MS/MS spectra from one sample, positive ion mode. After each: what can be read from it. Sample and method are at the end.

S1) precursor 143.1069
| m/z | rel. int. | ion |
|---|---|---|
| 78.0101 | 22 |  |
| 81.0703 | 56 | C6H9+ loss of C2H6O2 |
| 83.0845 | 28 | C6H11+ loss of C2H4O2 |
| 85.0640 | 179 | C5H9O+ loss of C3H6O |
| 97.1012 | 126 | C7H13+ loss of CH2O2 |
| 107.0858 | 187 | C8H11+ loss of 2 H2O |
| 108.0922 | 22 |  |
| 125.0961 | 491 | C8H13O+ loss of H2O |
| 126.0998 | 62 |  |
| 143.1058 | 999 | C8H15O2+ (precursor) |
What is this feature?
Composition C8H15O2+; not identified further. Retention time: 56 s.

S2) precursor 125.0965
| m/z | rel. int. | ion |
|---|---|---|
| 81.0711 | 106 |  |
| 83.0366 | 68 |  |
| 84.9598 | 159 |  |
| 106.0737 | 40 |  |
| 107.0853 | 613 | C8H11+ loss of H2O |
| 116.9738 | 40 |  |
| 120.9805 | 50 |  |
| 125.0959 | 999 | C8H13O+ (precursor) |
What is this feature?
Likely formula C8H12O ([M+H]+, ion C8H13O+). Likely class: Organooxygen compounds. Retention time: 141 s.
Ranked candidates for C8H12O [M+H]+: 0.08 2,6-Octadienal, CC=CCCC=CC=O; 0.07 1-(5-methylcyclopenten-1-yl)ethanone, CC(=O)C1=CCCC1C; 0.05 1-(3-methylcyclopent-3-en-1-yl)ethanone, CC(=O)C1CC=C(C)C1; 0.80 not listed

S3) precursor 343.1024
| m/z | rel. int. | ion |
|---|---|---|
| 105.0327 | 64 | C7H5O+ |
| 140.0470 | 78 |  |
| 145.0501 | 46 | C6H9O4+ loss of C9H10O5 |
| 155.0728 | 60 |  |
| 163.0750 | 286 | C10H11O2+ loss of C5H8O7 |
| 181.0494 | 999 | C9H9O4+ loss of C6H10O5 |
| 182.0552 | 103 |  |
| 199.0573 | 57 |  |
| 325.0914 | 147 | C15H17O8+ loss of H2O |
| 343.1026 | 98 | C15H19O9+ (precursor) |
What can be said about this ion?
Composition C15H19O9+; not identified further. Retention time: 163 s.

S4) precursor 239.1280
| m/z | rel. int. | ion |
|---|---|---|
| 105.0334 | 372 | C7H5O+ loss of C6H14O3 |
| 163.0755 | 999 | C10H11O2+ loss of C3H8O2 |
| 164.0789 | 134 |  |
What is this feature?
Likely formula C13H18O4 ([M+H]+, ion C13H19O4+). Likely class: Benzene and substituted derivatives. Retention time: 227 s.
Ranked candidates for C13H18O4 [M+H]+: 0.30 1-(2-hydroxypropoxy)propan-2-yl benzoate, CC(O)COCC(C)OC(=O)c1ccccc1; 0.12 3-(3-hydroxypropoxy)propyl benzoate, O=C(OCCCOCCCO)c1ccccc1; 0.06 2-(2-hydroxypropoxy)propyl benzoate, CC(O)COC(C)COC(=O)c1ccccc1; 0.06 1-(1-hydroxypropan-2-yloxy)propan-2-yl benzoate, CC(CO)OCC(C)OC(=O)c1ccccc1; 0.03 2-(1-hydroxypropan-2-yloxy)propyl benzoate, CC(CO)OC(C)COC(=O)c1ccccc1; 0.43 not listed

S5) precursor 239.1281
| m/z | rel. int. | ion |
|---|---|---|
| 105.0336 | 352 | C7H5O+ loss of C6H14O3 |
| 163.0758 | 999 | C10H11O2+ loss of C3H8O2 |
| 164.0799 | 106 |  |
Annotation?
Likely formula C13H18O4 ([M+H]+, ion C13H19O4+). Likely class: Benzene and substituted derivatives. Retention time: 229 s.
Ranked candidates for C13H18O4 [M+H]+: 0.30 1-(2-hydroxypropoxy)propan-2-yl benzoate, CC(O)COCC(C)OC(=O)c1ccccc1; 0.12 3-(3-hydroxypropoxy)propyl benzoate, O=C(OCCCOCCCO)c1ccccc1; 0.06 2-(2-hydroxypropoxy)propyl benzoate, CC(O)COC(C)COC(=O)c1ccccc1; 0.06 1-(1-hydroxypropan-2-yloxy)propan-2-yl benzoate, CC(CO)OCC(C)OC(=O)c1ccccc1; 0.03 2-(1-hydroxypropan-2-yloxy)propyl benzoate, CC(CO)OC(C)COC(=O)c1ccccc1; 0.43 not listed

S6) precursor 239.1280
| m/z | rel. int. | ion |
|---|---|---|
| 105.0334 | 358 | C7H5O+ loss of C6H14O3 |
| 106.0364 | 28 |  |
| 163.0756 | 999 | C10H11O2+ loss of C3H8O2 |
| 164.0788 | 107 |  |
Best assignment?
Likely formula C13H18O4 ([M+H]+, ion C13H19O4+). Likely class: Benzene and substituted derivatives. Retention time: 234 s.
Ranked candidates for C13H18O4 [M+H]+: 0.30 1-(2-hydroxypropoxy)propan-2-yl benzoate, CC(O)COCC(C)OC(=O)c1ccccc1; 0.12 3-(3-hydroxypropoxy)propyl benzoate, O=C(OCCCOCCCO)c1ccccc1; 0.06 2-(2-hydroxypropoxy)propyl benzoate, CC(O)COC(C)COC(=O)c1ccccc1; 0.06 1-(1-hydroxypropan-2-yloxy)propan-2-yl benzoate, CC(CO)OCC(C)OC(=O)c1ccccc1; 0.03 2-(1-hydroxypropan-2-yloxy)propyl benzoate, CC(CO)OC(C)COC(=O)c1ccccc1; 0.43 not listed

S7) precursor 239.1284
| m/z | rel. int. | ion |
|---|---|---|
| 105.0335 | 298 | C7H5O+ loss of C6H14O3 |
| 117.0911 | 132 | C6H13O2+ loss of C7H6O2 |
| 123.0439 | 22 |  |
| 163.0757 | 999 | C10H11O2+ loss of C3H8O2 |
| 164.0788 | 97 |  |
Which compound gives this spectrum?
Likely formula C13H18O4 ([M+H]+, ion C13H19O4+). Likely class: Benzene and substituted derivatives. Retention time: 238 s.
Ranked candidates for C13H18O4 [M+H]+: 0.30 1-(2-hydroxypropoxy)propan-2-yl benzoate, CC(O)COCC(C)OC(=O)c1ccccc1; 0.12 3-(3-hydroxypropoxy)propyl benzoate, O=C(OCCCOCCCO)c1ccccc1; 0.06 2-(2-hydroxypropoxy)propyl benzoate, CC(O)COC(C)COC(=O)c1ccccc1; 0.06 1-(1-hydroxypropan-2-yloxy)propan-2-yl benzoate, CC(CO)OCC(C)OC(=O)c1ccccc1; 0.03 2-(1-hydroxypropan-2-yloxy)propyl benzoate, CC(CO)OC(C)COC(=O)c1ccccc1; 0.43 not listed

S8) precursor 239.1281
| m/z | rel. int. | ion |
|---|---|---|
| 105.0334 | 295 | C7H5O+ loss of C6H14O3 |
| 117.0911 | 159 | C6H13O2+ loss of C7H6O2 |
| 123.0433 | 20 |  |
| 163.0754 | 999 | C10H11O2+ loss of C3H8O2 |
| 164.0790 | 99 |  |
Identity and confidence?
Likely formula C13H18O4 ([M+H]+, ion C13H19O4+). Likely class: Benzene and substituted derivatives. Retention time: 239 s.
Ranked candidates for C13H18O4 [M+H]+: 0.30 1-(2-hydroxypropoxy)propan-2-yl benzoate, CC(O)COCC(C)OC(=O)c1ccccc1; 0.12 3-(3-hydroxypropoxy)propyl benzoate, O=C(OCCCOCCCO)c1ccccc1; 0.06 2-(2-hydroxypropoxy)propyl benzoate, CC(O)COC(C)COC(=O)c1ccccc1; 0.06 1-(1-hydroxypropan-2-yloxy)propan-2-yl benzoate, CC(CO)OCC(C)OC(=O)c1ccccc1; 0.03 2-(1-hydroxypropan-2-yloxy)propyl benzoate, CC(CO)OC(C)COC(=O)c1ccccc1; 0.43 not listed

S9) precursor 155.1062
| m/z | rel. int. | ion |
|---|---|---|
| 81.0313 | 40 |  |
| 95.0478 | 53 |  |
| 95.0853 | 64 | C7H11+ loss of C2H4O2 |
| 109.0611 | 20 |  |
| 109.1008 | 999 | C8H13+ loss of CH2O2 |
| 110.1039 | 25 |  |
| 119.0845 | 28 |  |
| 137.0967 | 349 | C9H13O+ loss of H2O |
| 138.1001 | 33 |  |
| 155.1065 | 378 | C9H15O2+ (precursor) |
Which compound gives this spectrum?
Likely formula C9H14O2 ([M+H]+, ion C9H15O2+). Retention time: 250 s.
Ranked candidates for C9H14O2 [M+H]+: 0.43 2-nonen-4-olide, CCCCCC1C=CC(=O)O1; 0.05 2-butan-2-yl-2,3-dihydropyran-6-one, CCC(C)C1CC=CC(=O)O1; 0.03 2-butyl-3-methyl-2H-furan-5-one, CCCCC1OC(=O)C=C1C; 0.49 not listed

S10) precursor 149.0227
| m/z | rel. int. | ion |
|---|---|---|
| 95.0528 | 29 |  |
| 97.9901 | 52 |  |
| 105.0330 | 550 | C7H5O+ loss of CO2 |
| 106.0399 | 50 |  |
| 121.0288 | 143 | C7H5O2+ loss of CO |
| 149.0228 | 999 | C8H5O3+ (precursor) |
What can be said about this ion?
Composition C8H5O3+; not identified further. Retention time: 271 s.

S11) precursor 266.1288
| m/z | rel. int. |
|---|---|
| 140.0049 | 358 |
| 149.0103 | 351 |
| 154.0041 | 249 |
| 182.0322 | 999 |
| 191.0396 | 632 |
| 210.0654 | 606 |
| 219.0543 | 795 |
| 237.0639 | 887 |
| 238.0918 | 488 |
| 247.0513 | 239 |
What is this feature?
No annotation. Retention time: 282 s.

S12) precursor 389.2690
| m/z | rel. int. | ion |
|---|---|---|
| 145.1012 | 83 | C11H13+ |
| 147.1168 | 177 | C11H15+ |
| 211.1488 | 66 | C16H19+ loss of C8H18O4 |
| 307.2489 | 85 |  |
| 325.2528 | 463 | C23H33O+ loss of CH2O2 + H2O |
| 326.2525 | 108 |  |
| 353.2477 | 112 | C24H33O2+ loss of 2 H2O |
| 371.2574 | 999 | C24H35O3+ loss of H2O |
| 372.2610 | 233 |  |
| 389.2656 | 74 | C24H37O4+ (precursor) |
Identity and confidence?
Composition C24H37O4+; not identified further. Likely class: Steroids and steroid derivatives. Retention time: 300 s.

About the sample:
Species: Homo sapiens
Acquired on: maXis
Study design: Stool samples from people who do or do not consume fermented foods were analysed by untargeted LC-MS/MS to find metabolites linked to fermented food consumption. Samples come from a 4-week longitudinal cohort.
Material: feces
Title: Danone fermentation study
Tags: fecal, fermentation, fermented foods
MassIVE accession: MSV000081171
